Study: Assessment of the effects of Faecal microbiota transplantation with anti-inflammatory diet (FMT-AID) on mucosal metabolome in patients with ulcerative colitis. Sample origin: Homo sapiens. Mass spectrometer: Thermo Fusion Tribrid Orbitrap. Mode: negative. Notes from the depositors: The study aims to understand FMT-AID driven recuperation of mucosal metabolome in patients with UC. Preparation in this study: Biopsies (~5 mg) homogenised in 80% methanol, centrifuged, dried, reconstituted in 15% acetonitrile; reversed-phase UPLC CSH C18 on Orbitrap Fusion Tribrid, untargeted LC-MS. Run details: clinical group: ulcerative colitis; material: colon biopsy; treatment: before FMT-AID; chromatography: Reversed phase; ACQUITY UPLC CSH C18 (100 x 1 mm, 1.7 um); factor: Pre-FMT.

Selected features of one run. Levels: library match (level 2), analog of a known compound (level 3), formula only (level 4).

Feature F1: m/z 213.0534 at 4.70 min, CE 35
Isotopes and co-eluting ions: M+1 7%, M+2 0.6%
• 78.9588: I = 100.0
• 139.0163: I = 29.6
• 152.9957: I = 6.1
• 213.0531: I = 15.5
The ion is C6H14O6P-.
Peak formulas, by exact mass: 78.9588 O3P-; 139.0163 C3H8O4P- (loss of C3H6O2); 152.9957 C3H6O5P- (loss of C3H8O); 213.0531 C6H14O6P- (precursor)

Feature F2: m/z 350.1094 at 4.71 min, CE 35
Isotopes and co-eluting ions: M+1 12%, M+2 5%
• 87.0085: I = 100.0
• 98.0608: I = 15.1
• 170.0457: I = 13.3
C13H20NO10-; most likely C13H21NO10 as [M-H]-. No structure assigned.
Peak formulas, by exact mass: 87.0085 C3H3O3-; 98.0608 C5H8NO-; 170.0457 C7H8NO4-
Structure candidates for C13H21NO10 [M-H]-, most likely first: N-Acetyl-9-O-acetylneuraminic acid, CC(=O)NC1C(O)CC(O)(C(=O)O)OC1C(O)C(O)COC(C)=O (0.47); 7-O-Acetyl-N-acetylneuraminic acid, CC(=O)NC1C(O)CC(O)(C(=O)O)OC1C(OC(C)=O)C(O)CO (0.10); CC(=O)NC(C(O)CC(=O)C(=O)O)C(O)C(O)C(O)COC(C)=O (0.05); CC(=O)NC1C(O)CC(O)(C(=O)O)OC1C(O)C(CO)OC(C)=O (0.04); CC(=O)NC1C(OC(C)=O)CC(O)(C(=O)O)OC1C(O)C(O)CO (0.03); not listed (0.31)

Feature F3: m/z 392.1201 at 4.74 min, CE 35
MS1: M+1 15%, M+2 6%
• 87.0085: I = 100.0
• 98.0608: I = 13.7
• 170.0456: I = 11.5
C15H22NO11-; most likely C15H23NO11 as [M-H]-. No structure assigned. Likely class: Organooxygen compounds.
Peak formulas, by exact mass: 87.0085 C3H3O3-; 98.0608 C5H8NO-; 170.0456 C7H8NO4-
Structure candidates for C15H23NO11 [M-H]-, most likely first: CC(=O)NC1C(O)CC(O)(C(=O)O)OC1C(O)C(COC(C)=O)OC(C)=O (0.18); CC(=O)NC1C(O)CC(O)(C(=O)O)OC1C(OC(C)=O)C(O)COC(C)=O (0.12); CC(=O)NC(C(O)CC(=O)C(=O)O)C(O)C(OC(C)=O)C(O)COC(C)=O (0.03); not listed (0.67)

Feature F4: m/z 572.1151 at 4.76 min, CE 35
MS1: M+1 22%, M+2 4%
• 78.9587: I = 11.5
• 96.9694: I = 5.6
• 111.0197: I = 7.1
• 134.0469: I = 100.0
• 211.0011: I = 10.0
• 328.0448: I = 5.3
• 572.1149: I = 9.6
C19H23N7O12P-; most likely C19H24N7O12P as [M-H]-. No structure assigned.
Peak formulas, by exact mass: 78.9587 O3P-; 96.9694 H2O4P-; 111.0197 C4H3N2O2-; 134.0469 C5H4N5-; 211.0011 C5H8O7P-; 572.1149 C19H23N7O12P- (precursor)
Structure candidates for C19H24N7O12P [M-H]-, most likely first: Nc1ncnc2c1ncn2C1OC(CO)C(OP(=O)(O)OCC2OC(n3ccc(=O)[nH]c3=O)C(O)C2O)C1O (0.48); Uridylyladenosine, Nc1ncnc2c1ncn2C1OC(COP(=O)(O)OC2C(CO)OC(n3ccc(=O)[nH]c3=O)C2O)C(O)C1O (0.15); Nc1ncnc2c1ncn2C1OC(CO)C(O)C1OP(=O)(O)OCC1OC(n2ccc(=O)[nH]c2=O)C(O)C1O (0.07); Nc1ncnc2c1ncn2C1OC(COP(=O)(O)OC2C(O)C(CO)OC2n2ccc(O)nc2=O)C(O)C1O (0.05); not listed (0.25)

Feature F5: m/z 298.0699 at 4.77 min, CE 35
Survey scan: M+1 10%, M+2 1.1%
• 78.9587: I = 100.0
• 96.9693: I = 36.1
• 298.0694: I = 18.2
The ion is C9H17NO8P-.
Peak formulas, by exact mass: 78.9587 O3P-; 96.9693 H2O4P-; 298.0694 C9H17NO8P- (precursor)

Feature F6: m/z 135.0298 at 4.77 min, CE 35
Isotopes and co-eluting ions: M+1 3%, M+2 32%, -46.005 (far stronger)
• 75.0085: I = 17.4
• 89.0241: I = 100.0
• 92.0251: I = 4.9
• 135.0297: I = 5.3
The ion is C4H7O5-. Possibly formed in the source.
Peak formulas, by exact mass: 75.0085 C2H3O3- (loss of C2H4O2); 89.0241 C3H5O3- (loss of CH2O2); 135.0297 C4H7O5- (precursor)

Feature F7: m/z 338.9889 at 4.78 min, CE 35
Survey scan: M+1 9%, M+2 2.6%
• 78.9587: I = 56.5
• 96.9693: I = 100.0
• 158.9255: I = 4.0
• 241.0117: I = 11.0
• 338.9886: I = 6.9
C6H13O12P2-; most likely C6H14O12P2 as [M-H]-. No structure assigned. Likely class: Organooxygen compounds.
Peak formulas, by exact mass: 78.9587 O3P-; 96.9693 H2O4P-; 241.0117 C6H10O8P- (loss of H3PO4); 338.9886 C6H13O12P2- (precursor)
Structure candidates for C6H14O12P2 [M-H]-, most likely first: Fosfructose, O=P(O)(O)OCC1OC(O)(COP(=O)(O)O)C(O)C1O (0.30); 1,6-di-O-phosphono-fructose, O=C(COP(=O)(O)O)C(O)C(O)C(O)COP(=O)(O)O (0.14); Fructose 2,6-bisphosphate, O=P(O)(O)OCC1OC(CO)(OP(=O)(O)O)C(O)C1O (0.13); not listed (0.43)

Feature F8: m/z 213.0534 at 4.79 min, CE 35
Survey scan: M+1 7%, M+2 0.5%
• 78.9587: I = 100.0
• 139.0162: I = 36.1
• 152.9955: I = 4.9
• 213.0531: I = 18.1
The ion is C6H14O6P-.
Peak formulas, by exact mass: 78.9587 O3P-; 139.0162 C3H8O4P- (loss of C3H6O2); 152.9955 C3H6O5P- (loss of C3H8O); 213.0531 C6H14O6P- (precursor)

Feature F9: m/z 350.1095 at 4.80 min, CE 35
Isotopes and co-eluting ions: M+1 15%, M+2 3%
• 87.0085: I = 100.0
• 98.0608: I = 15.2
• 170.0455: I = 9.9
C13H20NO10-; most likely C13H21NO10 as [M-H]-. No structure assigned.
Peak formulas, by exact mass: 87.0085 C3H3O3-; 98.0608 C5H8NO-; 170.0455 C7H8NO4-
Structure candidates for C13H21NO10 [M-H]-, most likely first: N-Acetyl-9-O-acetylneuraminic acid, CC(=O)NC1C(O)CC(O)(C(=O)O)OC1C(O)C(O)COC(C)=O (0.47); 7-O-Acetyl-N-acetylneuraminic acid, CC(=O)NC1C(O)CC(O)(C(=O)O)OC1C(OC(C)=O)C(O)CO (0.10); CC(=O)NC(C(O)CC(=O)C(=O)O)C(O)C(O)C(O)COC(C)=O (0.05); CC(=O)NC1C(O)CC(O)(C(=O)O)OC1C(O)C(CO)OC(C)=O (0.04); CC(=O)NC1C(OC(C)=O)CC(O)(C(=O)O)OC1C(O)C(O)CO (0.03); not listed (0.31)

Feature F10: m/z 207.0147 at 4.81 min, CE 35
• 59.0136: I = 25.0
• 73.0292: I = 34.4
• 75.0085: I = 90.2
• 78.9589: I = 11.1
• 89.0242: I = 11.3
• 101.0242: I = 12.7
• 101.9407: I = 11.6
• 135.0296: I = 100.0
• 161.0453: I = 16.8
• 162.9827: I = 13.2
C6H7O8-; most likely C6H8O8 as [M-H]-. No structure assigned.
Peak formulas, by exact mass: 59.0136 C2H3O2-; 73.0292 C3H5O2-; 75.0085 C2H3O3-; 89.0242 C3H5O3-; 101.0242 C4H5O3-; 135.0296 C4H7O5- (loss of C2O3)
Structure candidates for C6H8O8 [M-H]-, most likely first: 3,4-dihydroxy-2-oxalooxybutanoic acid, O=C(O)C(=O)OC(C(=O)O)C(O)CO (0.37); 2,3-dihydroxy-4-oxalooxybutanoic acid, O=C(O)C(=O)OCC(O)C(O)C(=O)O (in silico) (0.07); 2,4-dihydroxy-3-oxalooxybutanoic acid, O=C(O)C(=O)OC(CO)C(O)C(=O)O (in silico) (0.03); not listed (0.53)

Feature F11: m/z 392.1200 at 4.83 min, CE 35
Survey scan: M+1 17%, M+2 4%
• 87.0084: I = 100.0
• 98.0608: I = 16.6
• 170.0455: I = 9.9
C15H22NO11-; most likely C15H23NO11 as [M-H]-. No structure assigned.
Peak formulas, by exact mass: 87.0084 C3H3O3-; 98.0608 C5H8NO-; 170.0455 C7H8NO4-
Structure candidates for C15H23NO11 [M-H]-, most likely first: CC(=O)NC1C(O)CC(O)(C(=O)O)OC1C(O)C(COC(C)=O)OC(C)=O (0.18); CC(=O)NC1C(O)CC(O)(C(=O)O)OC1C(OC(C)=O)C(O)COC(C)=O (0.12); CC(=O)NC(C(O)CC(=O)C(=O)O)C(O)C(OC(C)=O)C(O)COC(C)=O (0.03); not listed (0.67)

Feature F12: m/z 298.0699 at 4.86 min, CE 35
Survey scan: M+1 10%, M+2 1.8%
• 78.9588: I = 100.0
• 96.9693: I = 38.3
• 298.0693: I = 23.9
The ion is C9H17NO8P-.
Peak formulas, by exact mass: 78.9588 O3P-; 96.9693 H2O4P-; 298.0693 C9H17NO8P- (precursor)

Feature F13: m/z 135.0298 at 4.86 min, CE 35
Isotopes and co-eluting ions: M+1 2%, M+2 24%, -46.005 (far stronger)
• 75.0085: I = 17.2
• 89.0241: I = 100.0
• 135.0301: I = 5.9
The ion is C4H7O5-. Possibly formed in the source.
Peak formulas, by exact mass: 75.0085 C2H3O3- (loss of C2H4O2); 89.0241 C3H5O3- (loss of CH2O2); 135.0301 C4H7O5- (precursor)

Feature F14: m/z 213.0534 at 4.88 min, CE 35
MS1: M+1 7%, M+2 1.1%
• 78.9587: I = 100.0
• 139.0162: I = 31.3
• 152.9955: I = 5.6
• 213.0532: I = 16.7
The ion is C6H14O6P-.
Peak formulas, by exact mass: 78.9587 O3P-; 139.0162 C3H8O4P- (loss of C3H6O2); 152.9955 C3H6O5P- (loss of C3H8O); 213.0532 C6H14O6P- (precursor)

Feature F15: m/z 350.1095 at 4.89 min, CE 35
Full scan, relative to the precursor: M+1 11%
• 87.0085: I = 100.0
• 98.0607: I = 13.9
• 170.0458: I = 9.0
C13H20NO10-; most likely C13H21NO10 as [M-H]-. No structure assigned.
Peak formulas, by exact mass: 87.0085 C3H3O3-; 98.0607 C5H8NO-; 170.0458 C7H8NO4-
Structure candidates for C13H21NO10 [M-H]-, most likely first: N-Acetyl-9-O-acetylneuraminic acid, CC(=O)NC1C(O)CC(O)(C(=O)O)OC1C(O)C(O)COC(C)=O (0.47); 7-O-Acetyl-N-acetylneuraminic acid, CC(=O)NC1C(O)CC(O)(C(=O)O)OC1C(OC(C)=O)C(O)CO (0.10); CC(=O)NC(C(O)CC(=O)C(=O)O)C(O)C(O)C(O)COC(C)=O (0.05); CC(=O)NC1C(O)CC(O)(C(=O)O)OC1C(O)C(CO)OC(C)=O (0.04); CC(=O)NC1C(OC(C)=O)CC(O)(C(=O)O)OC1C(O)C(O)CO (0.03); not listed (0.31)

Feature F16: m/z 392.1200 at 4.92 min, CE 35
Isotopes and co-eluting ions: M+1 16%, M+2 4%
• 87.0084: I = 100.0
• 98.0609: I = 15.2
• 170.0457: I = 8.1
C15H22NO11-; most likely C15H23NO11 as [M-H]-. No structure assigned. Likely class: Organooxygen compounds.
Peak formulas, by exact mass: 87.0084 C3H3O3-; 98.0609 C5H8NO-; 170.0457 C7H8NO4-
Structure candidates for C15H23NO11 [M-H]-, most likely first: CC(=O)NC1C(O)CC(O)(C(=O)O)OC1C(O)C(COC(C)=O)OC(C)=O (0.18); CC(=O)NC1C(O)CC(O)(C(=O)O)OC1C(OC(C)=O)C(O)COC(C)=O (0.12); CC(=O)NC(C(O)CC(=O)C(=O)O)C(O)C(OC(C)=O)C(O)COC(C)=O (0.03); not listed (0.67)

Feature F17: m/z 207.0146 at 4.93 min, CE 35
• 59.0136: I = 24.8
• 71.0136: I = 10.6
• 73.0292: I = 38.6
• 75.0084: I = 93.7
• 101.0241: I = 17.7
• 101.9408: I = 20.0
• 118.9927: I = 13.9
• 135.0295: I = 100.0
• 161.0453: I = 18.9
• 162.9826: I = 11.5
C6H7O8-; most likely C6H8O8 as [M-H]-. No structure assigned.
Peak formulas, by exact mass: 59.0136 C2H3O2-; 71.0136 C3H3O2-; 73.0292 C3H5O2-; 75.0084 C2H3O3-; 101.0241 C4H5O3-; 135.0295 C4H7O5- (loss of C2O3)
Structure candidates for C6H8O8 [M-H]-, most likely first: 3,4-dihydroxy-2-oxalooxybutanoic acid, O=C(O)C(=O)OC(C(=O)O)C(O)CO (0.37); 2,3-dihydroxy-4-oxalooxybutanoic acid, O=C(O)C(=O)OCC(O)C(O)C(=O)O (in silico) (0.07); 2,4-dihydroxy-3-oxalooxybutanoic acid, O=C(O)C(=O)OC(CO)C(O)C(=O)O (in silico) (0.03); not listed (0.53)

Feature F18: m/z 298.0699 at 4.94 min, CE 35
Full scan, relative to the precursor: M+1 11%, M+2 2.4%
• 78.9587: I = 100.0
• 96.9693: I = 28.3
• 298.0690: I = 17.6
The ion is C9H17NO8P-.
Peak formulas, by exact mass: 78.9587 O3P-; 96.9693 H2O4P-; 298.0690 C9H17NO8P- (precursor)

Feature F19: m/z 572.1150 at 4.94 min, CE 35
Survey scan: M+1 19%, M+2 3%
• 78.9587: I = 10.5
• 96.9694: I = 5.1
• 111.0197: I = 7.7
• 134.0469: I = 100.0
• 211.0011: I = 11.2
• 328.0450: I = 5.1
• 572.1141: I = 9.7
C19H23N7O12P-; most likely C19H24N7O12P as [M-H]-. No structure assigned.
Peak formulas, by exact mass: 78.9587 O3P-; 96.9694 H2O4P-; 111.0197 C4H3N2O2-; 134.0469 C5H4N5-; 211.0011 C5H8O7P-; 572.1141 C19H23N7O12P- (precursor)
Structure candidates for C19H24N7O12P [M-H]-, most likely first: Nc1ncnc2c1ncn2C1OC(CO)C(OP(=O)(O)OCC2OC(n3ccc(=O)[nH]c3=O)C(O)C2O)C1O (0.48); Uridylyladenosine, Nc1ncnc2c1ncn2C1OC(COP(=O)(O)OC2C(CO)OC(n3ccc(=O)[nH]c3=O)C2O)C(O)C1O (0.15); Nc1ncnc2c1ncn2C1OC(CO)C(O)C1OP(=O)(O)OCC1OC(n2ccc(=O)[nH]c2=O)C(O)C1O (0.07); Nc1ncnc2c1ncn2C1OC(COP(=O)(O)OC2C(O)C(CO)OC2n2ccc(O)nc2=O)C(O)C1O (0.05); not listed (0.25)

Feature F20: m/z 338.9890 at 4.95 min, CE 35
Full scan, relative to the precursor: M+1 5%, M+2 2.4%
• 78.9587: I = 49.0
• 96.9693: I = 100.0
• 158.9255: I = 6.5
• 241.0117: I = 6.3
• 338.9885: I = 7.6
C6H13O12P2-; most likely C6H14O12P2 as [M-H]-. No structure assigned. Likely class: Organooxygen compounds.
Peak formulas, by exact mass: 78.9587 O3P-; 96.9693 H2O4P-; 241.0117 C6H10O8P- (loss of H3PO4); 338.9885 C6H13O12P2- (precursor)
Structure candidates for C6H14O12P2 [M-H]-, most likely first: Fosfructose, O=P(O)(O)OCC1OC(O)(COP(=O)(O)O)C(O)C1O (0.30); 1,6-di-O-phosphono-fructose, O=C(COP(=O)(O)O)C(O)C(O)C(O)COP(=O)(O)O (0.14); Fructose 2,6-bisphosphate, O=P(O)(O)OCC1OC(CO)(OP(=O)(O)O)C(O)C1O (0.13); not listed (0.43)

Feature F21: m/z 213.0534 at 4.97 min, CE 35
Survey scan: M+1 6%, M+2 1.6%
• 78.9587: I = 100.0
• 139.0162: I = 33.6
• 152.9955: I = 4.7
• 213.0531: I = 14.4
The ion is C6H14O6P-.
Peak formulas, by exact mass: 78.9587 O3P-; 139.0162 C3H8O4P- (loss of C3H6O2); 152.9955 C3H6O5P- (loss of C3H8O); 213.0531 C6H14O6P- (precursor)

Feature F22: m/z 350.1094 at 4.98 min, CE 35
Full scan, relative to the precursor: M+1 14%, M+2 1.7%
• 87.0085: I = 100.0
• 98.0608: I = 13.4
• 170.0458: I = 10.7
C13H20NO10-; most likely C13H21NO10 as [M-H]-. No structure assigned. Likely class: Organooxygen compounds.
Peak formulas, by exact mass: 87.0085 C3H3O3-; 98.0608 C5H8NO-; 170.0458 C7H8NO4-
Structure candidates for C13H21NO10 [M-H]-, most likely first: N-Acetyl-9-O-acetylneuraminic acid, CC(=O)NC1C(O)CC(O)(C(=O)O)OC1C(O)C(O)COC(C)=O (0.47); 7-O-Acetyl-N-acetylneuraminic acid, CC(=O)NC1C(O)CC(O)(C(=O)O)OC1C(OC(C)=O)C(O)CO (0.10); CC(=O)NC(C(O)CC(=O)C(=O)O)C(O)C(O)C(O)COC(C)=O (0.05); CC(=O)NC1C(O)CC(O)(C(=O)O)OC1C(O)C(CO)OC(C)=O (0.04); CC(=O)NC1C(OC(C)=O)CC(O)(C(=O)O)OC1C(O)C(O)CO (0.03); not listed (0.31)

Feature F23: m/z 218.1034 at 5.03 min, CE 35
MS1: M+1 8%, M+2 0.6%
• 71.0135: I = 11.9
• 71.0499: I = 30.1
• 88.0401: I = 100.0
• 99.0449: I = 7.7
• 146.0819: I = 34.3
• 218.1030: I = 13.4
[M-H]- of pantothenic acid (C9H17NO5); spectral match. CC(C)(CO)C(O)C(=O)NCCC(=O)O.
Peak formulas, by exact mass: 71.0135 C3H3O2-; 71.0499 C4H7O- (piece *C(C)(C)CO); 88.0401 C3H6NO2-; 99.0449 C5H7O2-; 146.0819 C6H12NO3- (piece *NC(=O)C(O)C(C)(C)CO); 218.1030 C9H16NO5- (precursor)

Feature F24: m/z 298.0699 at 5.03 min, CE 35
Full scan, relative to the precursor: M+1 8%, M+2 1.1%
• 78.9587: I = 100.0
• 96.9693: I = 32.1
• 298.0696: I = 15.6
The ion is C9H17NO8P-.
Peak formulas, by exact mass: 78.9587 O3P-; 96.9693 H2O4P-; 298.0696 C9H17NO8P- (precursor)

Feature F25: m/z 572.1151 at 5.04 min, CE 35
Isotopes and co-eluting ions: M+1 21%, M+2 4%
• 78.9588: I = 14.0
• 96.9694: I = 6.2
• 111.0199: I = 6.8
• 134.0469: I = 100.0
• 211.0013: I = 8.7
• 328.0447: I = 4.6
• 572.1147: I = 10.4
C19H23N7O12P-; most likely C19H24N7O12P as [M-H]-. No structure assigned.
Peak formulas, by exact mass: 78.9588 O3P-; 96.9694 H2O4P-; 111.0199 C4H3N2O2-; 134.0469 C5H4N5-; 572.1147 C19H23N7O12P- (precursor)
Structure candidates for C19H24N7O12P [M-H]-, most likely first: Nc1ncnc2c1ncn2C1OC(CO)C(OP(=O)(O)OCC2OC(n3ccc(=O)[nH]c3=O)C(O)C2O)C1O (0.48); Uridylyladenosine, Nc1ncnc2c1ncn2C1OC(COP(=O)(O)OC2C(CO)OC(n3ccc(=O)[nH]c3=O)C2O)C(O)C1O (0.15); Nc1ncnc2c1ncn2C1OC(CO)C(O)C1OP(=O)(O)OCC1OC(n2ccc(=O)[nH]c2=O)C(O)C1O (0.07); Nc1ncnc2c1ncn2C1OC(COP(=O)(O)OC2C(O)C(CO)OC2n2ccc(O)nc2=O)C(O)C1O (0.05); not listed (0.25)

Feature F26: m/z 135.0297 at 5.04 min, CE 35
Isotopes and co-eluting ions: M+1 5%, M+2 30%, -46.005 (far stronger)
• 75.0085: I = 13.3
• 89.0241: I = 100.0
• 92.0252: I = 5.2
The ion is C4H7O5-.
Peak formulas, by exact mass: 75.0085 C2H3O3- (loss of C2H4O2); 89.0241 C3H5O3- (loss of CH2O2)

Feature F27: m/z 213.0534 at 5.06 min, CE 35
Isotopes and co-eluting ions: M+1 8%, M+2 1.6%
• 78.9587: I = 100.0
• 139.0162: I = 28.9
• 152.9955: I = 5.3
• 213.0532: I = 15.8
The ion is C6H14O6P-.
Peak formulas, by exact mass: 78.9587 O3P-; 139.0162 C3H8O4P- (loss of C3H6O2); 152.9955 C3H6O5P- (loss of C3H8O); 213.0532 C6H14O6P- (precursor)

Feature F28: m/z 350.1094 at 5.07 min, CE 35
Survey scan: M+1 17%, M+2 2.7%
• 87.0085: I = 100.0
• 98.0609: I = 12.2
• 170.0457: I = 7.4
C13H20NO10-; most likely C13H21NO10 as [M-H]-. No structure assigned. Likely class: Organooxygen compounds.
Peak formulas, by exact mass: 87.0085 C3H3O3-; 98.0609 C5H8NO-; 170.0457 C7H8NO4-
Structure candidates for C13H21NO10 [M-H]-, most likely first: N-Acetyl-9-O-acetylneuraminic acid, CC(=O)NC1C(O)CC(O)(C(=O)O)OC1C(O)C(O)COC(C)=O (0.47); 7-O-Acetyl-N-acetylneuraminic acid, CC(=O)NC1C(O)CC(O)(C(=O)O)OC1C(OC(C)=O)C(O)CO (0.10); CC(=O)NC(C(O)CC(=O)C(=O)O)C(O)C(O)C(O)COC(C)=O (0.05); CC(=O)NC1C(O)CC(O)(C(=O)O)OC1C(O)C(CO)OC(C)=O (0.04); CC(=O)NC1C(OC(C)=O)CC(O)(C(=O)O)OC1C(O)C(O)CO (0.03); not listed (0.31)

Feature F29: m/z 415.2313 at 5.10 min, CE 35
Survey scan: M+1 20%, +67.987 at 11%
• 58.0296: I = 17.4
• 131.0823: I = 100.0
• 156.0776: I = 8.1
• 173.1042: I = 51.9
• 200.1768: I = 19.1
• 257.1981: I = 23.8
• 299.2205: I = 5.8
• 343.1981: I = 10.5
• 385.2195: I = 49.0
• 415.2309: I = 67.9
C17H31N6O6-; most likely C17H32N6O6 as [M-H]-. No structure assigned.
Peak formulas, by exact mass: 58.0296 C2H4NO-; 131.0823 C5H11N2O2-; 156.0776 C6H10N3O2-; 173.1042 C6H13N4O2-; 200.1768 C10H22N3O-; 257.1981 C12H25N4O2-; 343.1981 C15H27N4O5- (loss of C2H4N2O); 385.2195 C16H29N6O5- (loss of CH2O); 415.2309 C17H31N6O6- (precursor)

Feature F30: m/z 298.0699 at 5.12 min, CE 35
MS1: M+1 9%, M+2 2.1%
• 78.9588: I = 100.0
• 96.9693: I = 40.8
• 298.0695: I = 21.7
The ion is C9H17NO8P-.
Peak formulas, by exact mass: 78.9588 O3P-; 96.9693 H2O4P-; 298.0695 C9H17NO8P- (precursor)

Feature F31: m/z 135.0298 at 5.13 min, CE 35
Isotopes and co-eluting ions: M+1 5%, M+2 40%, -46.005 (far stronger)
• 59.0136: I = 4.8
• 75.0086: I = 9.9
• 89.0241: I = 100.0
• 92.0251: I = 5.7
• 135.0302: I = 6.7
The ion is C4H7O5-.
Peak formulas, by exact mass: 59.0136 C2H3O2- (loss of C2H4O3); 75.0086 C2H3O3- (loss of C2H4O2); 89.0241 C3H5O3- (loss of CH2O2); 135.0302 C4H7O5- (precursor)

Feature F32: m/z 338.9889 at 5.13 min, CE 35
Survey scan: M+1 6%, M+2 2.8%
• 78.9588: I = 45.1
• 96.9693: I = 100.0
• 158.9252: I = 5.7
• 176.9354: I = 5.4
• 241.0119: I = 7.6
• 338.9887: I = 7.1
C6H13O12P2-; most likely C6H14O12P2 as [M-H]-. No structure assigned. Likely class: Organooxygen compounds.
Peak formulas, by exact mass: 78.9588 O3P-; 96.9693 H2O4P-; 241.0119 C6H10O8P- (loss of H3PO4); 338.9887 C6H13O12P2- (precursor)
Structure candidates for C6H14O12P2 [M-H]-, most likely first: Fosfructose, O=P(O)(O)OCC1OC(O)(COP(=O)(O)O)C(O)C1O (0.30); 1,6-di-O-phosphono-fructose, O=C(COP(=O)(O)O)C(O)C(O)C(O)COP(=O)(O)O (0.14); Fructose 2,6-bisphosphate, O=P(O)(O)OCC1OC(CO)(OP(=O)(O)O)C(O)C1O (0.13); not listed (0.43)

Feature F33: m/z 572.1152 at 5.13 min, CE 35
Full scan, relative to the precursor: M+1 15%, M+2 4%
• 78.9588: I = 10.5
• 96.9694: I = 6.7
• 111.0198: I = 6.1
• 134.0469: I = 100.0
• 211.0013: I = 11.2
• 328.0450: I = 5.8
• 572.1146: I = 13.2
C19H23N7O12P-; most likely C19H24N7O12P as [M-H]-. No structure assigned.
Peak formulas, by exact mass: 78.9588 O3P-; 96.9694 H2O4P-; 111.0198 C4H3N2O2-; 134.0469 C5H4N5-; 572.1146 C19H23N7O12P- (precursor)
Structure candidates for C19H24N7O12P [M-H]-, most likely first: Nc1ncnc2c1ncn2C1OC(CO)C(OP(=O)(O)OCC2OC(n3ccc(=O)[nH]c3=O)C(O)C2O)C1O (0.48); Uridylyladenosine, Nc1ncnc2c1ncn2C1OC(COP(=O)(O)OC2C(CO)OC(n3ccc(=O)[nH]c3=O)C2O)C(O)C1O (0.15); Nc1ncnc2c1ncn2C1OC(CO)C(O)C1OP(=O)(O)OCC1OC(n2ccc(=O)[nH]c2=O)C(O)C1O (0.07); Nc1ncnc2c1ncn2C1OC(COP(=O)(O)OC2C(O)C(CO)OC2n2ccc(O)nc2=O)C(O)C1O (0.05); not listed (0.25)

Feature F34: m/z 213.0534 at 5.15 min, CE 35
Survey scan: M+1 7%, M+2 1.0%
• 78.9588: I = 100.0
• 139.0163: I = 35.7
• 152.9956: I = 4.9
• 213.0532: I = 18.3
The ion is C6H14O6P-.
Peak formulas, by exact mass: 78.9588 O3P-; 139.0163 C3H8O4P- (loss of C3H6O2); 152.9956 C3H6O5P- (loss of C3H8O); 213.0532 C6H14O6P- (precursor)

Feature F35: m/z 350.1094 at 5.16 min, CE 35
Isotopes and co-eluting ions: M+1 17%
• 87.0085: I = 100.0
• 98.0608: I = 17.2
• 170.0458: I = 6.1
C13H20NO10-; most likely C13H21NO10 as [M-H]-. No structure assigned.
Peak formulas, by exact mass: 87.0085 C3H3O3-; 98.0608 C5H8NO-; 170.0458 C7H8NO4-
Structure candidates for C13H21NO10 [M-H]-, most likely first: N-Acetyl-9-O-acetylneuraminic acid, CC(=O)NC1C(O)CC(O)(C(=O)O)OC1C(O)C(O)COC(C)=O (0.47); 7-O-Acetyl-N-acetylneuraminic acid, CC(=O)NC1C(O)CC(O)(C(=O)O)OC1C(OC(C)=O)C(O)CO (0.10); CC(=O)NC(C(O)CC(=O)C(=O)O)C(O)C(O)C(O)COC(C)=O (0.05); CC(=O)NC1C(O)CC(O)(C(=O)O)OC1C(O)C(CO)OC(C)=O (0.04); CC(=O)NC1C(OC(C)=O)CC(O)(C(=O)O)OC1C(O)C(O)CO (0.03); not listed (0.31)

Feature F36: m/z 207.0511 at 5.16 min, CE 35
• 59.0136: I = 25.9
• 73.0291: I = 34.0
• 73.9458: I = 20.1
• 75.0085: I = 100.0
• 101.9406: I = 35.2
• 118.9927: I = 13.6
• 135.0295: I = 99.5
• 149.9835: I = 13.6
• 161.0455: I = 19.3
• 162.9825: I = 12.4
The ion is C7H11O7-.
Peak formulas, by exact mass: 59.0136 C2H3O2-; 73.0291 C3H5O2-; 75.0085 C2H3O3-; 135.0295 C4H7O5- (loss of C3H4O2); 161.0455 C6H9O5- (loss of CH2O2)

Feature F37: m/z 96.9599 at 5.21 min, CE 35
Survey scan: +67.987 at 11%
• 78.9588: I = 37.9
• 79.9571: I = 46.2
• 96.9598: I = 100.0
The ion is HO4S-. Possibly formed in the source.

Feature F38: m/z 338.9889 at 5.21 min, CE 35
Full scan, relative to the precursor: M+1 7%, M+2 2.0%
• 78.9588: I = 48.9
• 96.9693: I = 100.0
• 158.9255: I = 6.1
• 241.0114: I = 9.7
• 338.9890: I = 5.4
C6H13O12P2-; most likely C6H14O12P2 as [M-H]-. No structure assigned.
Peak formulas, by exact mass: 78.9588 O3P-; 96.9693 H2O4P-; 241.0114 C6H10O8P- (loss of H3PO4); 338.9890 C6H13O12P2- (precursor)
Structure candidates for C6H14O12P2 [M-H]-, most likely first: Fosfructose, O=P(O)(O)OCC1OC(O)(COP(=O)(O)O)C(O)C1O (0.30); 1,6-di-O-phosphono-fructose, O=C(COP(=O)(O)O)C(O)C(O)C(O)COP(=O)(O)O (0.14); Fructose 2,6-bisphosphate, O=P(O)(O)OCC1OC(CO)(OP(=O)(O)O)C(O)C1O (0.13); not listed (0.43)
